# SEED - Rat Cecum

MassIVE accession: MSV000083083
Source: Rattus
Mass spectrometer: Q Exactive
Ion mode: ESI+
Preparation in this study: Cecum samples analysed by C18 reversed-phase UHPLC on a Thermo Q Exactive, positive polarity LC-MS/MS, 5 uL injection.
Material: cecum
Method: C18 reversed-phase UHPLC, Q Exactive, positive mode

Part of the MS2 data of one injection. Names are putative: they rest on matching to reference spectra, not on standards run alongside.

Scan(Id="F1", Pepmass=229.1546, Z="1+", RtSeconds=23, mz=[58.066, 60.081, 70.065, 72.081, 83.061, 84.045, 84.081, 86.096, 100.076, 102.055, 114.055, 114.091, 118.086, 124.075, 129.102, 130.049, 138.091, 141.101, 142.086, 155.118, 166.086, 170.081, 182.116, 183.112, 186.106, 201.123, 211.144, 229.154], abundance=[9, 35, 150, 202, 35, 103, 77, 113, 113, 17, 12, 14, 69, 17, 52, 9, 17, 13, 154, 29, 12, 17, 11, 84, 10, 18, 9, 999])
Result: Composition C11H21N2O3+; not identified further. Confidence 1.00.
Annotated peaks: 229.154: C11H21N2O3+ precursor; 211.144: C11H19N2O2+; 201.123: C9H17N2O3+; 183.112: C9H15N2O2+; 170.081: C8H12NO3+; 166.086: C9H12NO2+; 155.118: C8H15N2O+; 142.086: C7H12NO2+; 141.101: C7H13N2O+; 138.091: C8H12NO+; 130.049: C5H8NO3+; 129.102: C6H13N2O+; 124.075: C7H10NO+; 118.086: C5H12NO2+; 114.091: C6H12NO+; 114.055: C5H8NO2+; 102.055: C4H8NO2+; 100.076: C5H10NO+; 86.096: C5H12N+; 84.081: C5H10N+; 84.045: C4H6NO+; 83.061: C4H7N2+; 72.081: C4H10N+; 70.065: C4H8N+; 60.081: C3H10N+; 58.066: C3H8N+

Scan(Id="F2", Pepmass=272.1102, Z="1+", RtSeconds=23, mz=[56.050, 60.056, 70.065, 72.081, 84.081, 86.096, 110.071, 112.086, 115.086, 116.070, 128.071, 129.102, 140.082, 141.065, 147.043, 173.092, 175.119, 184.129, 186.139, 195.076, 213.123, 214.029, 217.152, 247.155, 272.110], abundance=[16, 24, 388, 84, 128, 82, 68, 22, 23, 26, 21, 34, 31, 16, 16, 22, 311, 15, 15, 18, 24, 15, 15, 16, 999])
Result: Composition C10H19NNaO6+; not identified further. This ion alone may not settle the call. Confidence 0.91.
Annotated peaks: 272.110: C10H19NNaO6+ precursor; 147.043: C9H7O2+; 128.071: C6H10NO2+; 116.070: C5H10NO2+; 86.096: C5H12N+; 84.081: C5H10N+; 72.081: C4H10N+; 70.065: C4H8N+; 56.050: C3H6N+

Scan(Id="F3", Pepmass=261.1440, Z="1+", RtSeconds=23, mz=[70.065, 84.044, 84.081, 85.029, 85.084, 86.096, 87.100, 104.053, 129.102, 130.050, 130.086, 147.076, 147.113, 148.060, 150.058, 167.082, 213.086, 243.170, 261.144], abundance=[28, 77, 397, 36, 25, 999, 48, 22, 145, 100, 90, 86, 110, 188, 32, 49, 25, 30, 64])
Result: C11H20N2O5, [M+H]+: Leu-Glu or an isomer (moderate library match). CC(C)CC(N)C(=O)NC(CCC(=O)O)C(=O)O.
Annotated peaks: 261.144: C11H21N2O5+ precursor; 148.060: C5H10NO4+; 147.113: C6H15N2O2+; 147.076: C5H11N2O3+; 130.086: C6H12NO2+; 130.050: C5H8NO3+; 129.102: C6H13N2O+; 86.096: C5H12N+; 85.029: C4H5O2+; 84.081: C5H10N+; 84.044: C4H6NO+; 70.065: C4H8N+

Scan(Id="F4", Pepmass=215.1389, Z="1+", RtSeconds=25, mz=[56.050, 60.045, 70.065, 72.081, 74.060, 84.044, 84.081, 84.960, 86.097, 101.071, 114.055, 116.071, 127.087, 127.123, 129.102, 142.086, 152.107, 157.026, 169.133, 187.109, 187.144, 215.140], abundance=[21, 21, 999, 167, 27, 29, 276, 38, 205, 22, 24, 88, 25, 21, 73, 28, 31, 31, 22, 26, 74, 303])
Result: Ion C10H19N2O3+, likely [M+H]+ of C10H18N2O3; structure open. Confidence 0.91.
Annotated peaks: 215.140: C10H19N2O3+ precursor; 187.144: C9H19N2O2+; 129.102: C6H13N2O+; 116.071: C5H10NO2+; 86.097: C5H12N+; 84.081: C5H10N+; 72.081: C4H10N+; 70.065: C4H8N+

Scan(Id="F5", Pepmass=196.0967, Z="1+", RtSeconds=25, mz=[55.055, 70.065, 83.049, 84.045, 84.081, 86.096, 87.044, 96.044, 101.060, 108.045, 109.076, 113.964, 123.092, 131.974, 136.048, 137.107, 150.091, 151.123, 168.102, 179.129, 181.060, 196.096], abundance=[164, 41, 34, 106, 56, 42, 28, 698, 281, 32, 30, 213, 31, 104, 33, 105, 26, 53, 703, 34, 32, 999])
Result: Composition C10H14NO3+; not identified further. Confidence 0.99.
Annotated peaks: 196.096: C10H14NO3+ precursor; 168.102: C9H14NO2+; 108.045: C6H6NO+; 101.060: C5H9O2+; 96.044: C5H6NO+; 87.044: C4H7O2+; 84.081: C5H10N+; 84.045: C4H6NO+; 83.049: C5H7O+; 70.065: C4H8N+; 55.055: C4H7+
Possible structures for C10H13NO3 [M+H]+ (probability): 5-(4-oxo-1-pyridinyl)pentanoic acid, O=C(O)CCCCn1ccc(=O)cc1: 11%; other: 89%

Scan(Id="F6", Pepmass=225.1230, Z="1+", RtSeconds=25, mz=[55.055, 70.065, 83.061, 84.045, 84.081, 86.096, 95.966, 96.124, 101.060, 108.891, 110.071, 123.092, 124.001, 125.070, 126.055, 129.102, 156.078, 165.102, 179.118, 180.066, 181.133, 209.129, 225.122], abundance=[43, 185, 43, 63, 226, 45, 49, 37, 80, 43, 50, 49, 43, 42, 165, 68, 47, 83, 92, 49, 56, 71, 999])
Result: Composition C11H17N2O3+; not identified further. Confidence 0.98.
Annotated peaks: 225.122: C11H17N2O3+ precursor; 181.133: C10H17N2O+; 180.066: C9H10NO3+; 179.118: C10H15N2O+; 165.102: C9H13N2O+; 129.102: C6H13N2O+; 126.055: C6H8NO2+; 125.070: C6H9N2O+; 123.092: C7H11N2+; 101.060: C5H9O2+; 86.096: C5H12N+; 84.081: C5H10N+; 84.045: C4H6NO+; 83.061: C4H7N2+; 70.065: C4H8N+; 55.055: C4H7+

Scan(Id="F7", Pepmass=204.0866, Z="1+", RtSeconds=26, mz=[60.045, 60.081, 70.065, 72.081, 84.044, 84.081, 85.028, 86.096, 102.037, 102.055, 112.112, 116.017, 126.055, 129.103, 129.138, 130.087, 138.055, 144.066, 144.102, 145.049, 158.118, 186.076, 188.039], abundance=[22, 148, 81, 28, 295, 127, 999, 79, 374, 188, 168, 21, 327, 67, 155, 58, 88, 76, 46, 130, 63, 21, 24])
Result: Composition C8H14NO5+; not identified further. Confidence 0.99.
Annotated peaks: 145.049: C6H9O4+; 144.066: C6H10NO3+; 138.055: C7H8NO2+; 130.087: C6H12NO2+; 126.055: C6H8NO2+; 102.055: C4H8NO2+; 86.096: C5H12N+; 85.028: C4H5O2+; 84.081: C5H10N+; 84.044: C4H6NO+; 70.065: C4H8N+; 60.081: C3H10N+

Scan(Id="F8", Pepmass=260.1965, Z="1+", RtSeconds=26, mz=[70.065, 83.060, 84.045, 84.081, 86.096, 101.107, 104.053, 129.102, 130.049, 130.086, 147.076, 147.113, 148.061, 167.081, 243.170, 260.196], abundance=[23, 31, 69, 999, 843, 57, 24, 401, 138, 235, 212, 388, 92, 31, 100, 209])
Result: [M+H]+ of C12H25N3O3: H-Lys-Leu-OH, CC(C)CC(NC(=O)C(N)CCCCN)C(=O)O, or an isomer much like it. Likely class: Carboxylic acids and derivatives. Confidence 0.91.
Annotated peaks: 260.196: C12H26N3O3+ precursor; 243.170: C12H23N2O3+; 147.113: C6H15N2O2+; 147.076: C5H11N2O3+; 130.086: C6H12NO2+; 130.049: C5H8NO3+; 129.102: C6H13N2O+; 101.107: C5H13N2+; 86.096: C5H12N+; 84.081: C5H10N+; 84.045: C4H6NO+
Possible structures for C12H25N3O3 [M+H]+ (probability): H-Lys-Leu-OH, CC(C)CC(NC(=O)C(N)CCCCN)C(=O)O: 45%; Lysyl-Isoleucine, CCC(C)C(NC(=O)C(N)CCCCN)C(=O)O: 4%; other: 51%

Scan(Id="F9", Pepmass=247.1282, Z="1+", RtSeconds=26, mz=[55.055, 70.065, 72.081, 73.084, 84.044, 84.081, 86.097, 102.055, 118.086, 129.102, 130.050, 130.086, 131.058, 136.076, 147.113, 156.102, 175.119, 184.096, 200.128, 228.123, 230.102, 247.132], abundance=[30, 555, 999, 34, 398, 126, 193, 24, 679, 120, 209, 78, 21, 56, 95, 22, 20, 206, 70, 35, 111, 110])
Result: Level 3: related to the [M+H]+ ion of gamma-Glutamylleucine, CC(C)CC(N=C(O)CCC(N)C(=O)O)C(=O)O, with -CH2 (-14.0157 Da). That gives C10H18N2O5 ([M+H]+). The formula is firmer than the structure.
Annotated peaks: 230.102: C10H16NO5+; 184.096: C9H14NO3+; 156.102: C8H14NO2+; 130.050: C5H8NO3+; 118.086: C5H12NO2+; 102.055: C4H8NO2+; 86.097: C5H12N+; 84.044: C4H6NO+; 72.081: C4H10N+

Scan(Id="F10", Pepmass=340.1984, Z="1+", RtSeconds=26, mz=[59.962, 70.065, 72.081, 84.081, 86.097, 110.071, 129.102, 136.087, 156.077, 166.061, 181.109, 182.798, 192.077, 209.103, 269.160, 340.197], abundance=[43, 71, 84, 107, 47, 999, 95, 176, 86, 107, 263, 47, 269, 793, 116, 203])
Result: Ion C15H26N5O4+, likely [M+H]+ of C15H25N5O4; structure open. Confidence 0.98.
Annotated peaks: 340.197: C15H26N5O4+ precursor; 269.160: C12H21N4O3+; 209.103: C9H13N4O2+; 192.077: C9H10N3O2+; 181.109: C8H13N4O+; 166.061: C7H8N3O2+; 156.077: C6H10N3O2+; 136.087: C7H10N3+; 129.102: C6H13N2O+; 110.071: C5H8N3+; 86.097: C5H12N+; 84.081: C5H10N+; 72.081: C4H10N+; 70.065: C4H8N+
Possible structures for C15H25N5O4 [M+H]+ (probability): CCC(C)C(NC(=O)C(Cc1cnc[nH]1)NC(=O)C(C)N)C(=O)O: 14%; CC(C)CC(NC(=O)C(Cc1cnc[nH]1)NC(=O)C(C)N)C(=O)O: 13%; other: 73%

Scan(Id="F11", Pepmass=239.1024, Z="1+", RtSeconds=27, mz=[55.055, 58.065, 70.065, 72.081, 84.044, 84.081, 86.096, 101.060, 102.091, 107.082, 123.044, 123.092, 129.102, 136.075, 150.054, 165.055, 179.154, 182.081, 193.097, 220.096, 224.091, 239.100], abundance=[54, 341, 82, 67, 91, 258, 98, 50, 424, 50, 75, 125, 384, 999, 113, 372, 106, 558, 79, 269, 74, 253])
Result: [M+H]+ of C11H14N2O4: Gly-Tyr, NCC(=O)NC(Cc1ccc(O)cc1)C(=O)O, or an isomer much like it. Confidence 0.93.
Annotated peaks: 239.100: C11H15N2O4+ precursor; 193.097: C10H13N2O2+; 182.081: C9H12NO3+; 165.055: C9H9O3+; 150.054: C8H8NO2+; 136.075: C8H10NO+; 123.092: C7H11N2+; 123.044: C7H7O2+; 107.082: C3H11N2O2+; 102.091: C5H12NO+; 101.060: C5H9O2+; 86.096: C5H12N+; 84.081: C5H10N+; 84.044: C4H6NO+; 72.081: C4H10N+; 70.065: C4H8N+; 58.065: C3H8N+; 55.055: C4H7+
Possible structures for C11H14N2O4 [M+H]+ (probability): Gly-Tyr, NCC(=O)NC(Cc1ccc(O)cc1)C(=O)O: 93%; other: 7%

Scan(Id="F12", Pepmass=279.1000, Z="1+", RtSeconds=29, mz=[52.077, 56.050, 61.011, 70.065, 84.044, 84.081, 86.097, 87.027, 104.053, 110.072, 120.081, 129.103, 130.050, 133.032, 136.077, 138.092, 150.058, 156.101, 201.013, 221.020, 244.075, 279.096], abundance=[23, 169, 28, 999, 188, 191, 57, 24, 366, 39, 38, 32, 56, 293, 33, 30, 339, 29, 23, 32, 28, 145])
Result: [M+H]+ of C10H18N2O5S: gamma-Glutamylmethionine, CSCCC(NC(=O)CCC(N)C(=O)O)C(=O)O. Confidence 0.94.
Annotated peaks: 150.058: C5H12NO2S+ from *NC(CCSC)C(=O)O; 133.032: C5H9O2S+ from *C(CCSC)C(=O)O; 130.050: C5H8NO3+ from *C(=O)CCC(N)C(=O)O; 104.053: C4H10NS+; 86.097: C5H12N+; 84.081: C5H10N+; 84.044: C4H6NO+; 70.065: C4H8N+; 56.050: C3H6N+
Possible structures for C10H18N2O5S [M+H]+ (probability): gamma-Glutamylmethionine, CSCCC(NC(=O)CCC(N)C(=O)O)C(=O)O: 94%; other: 6%
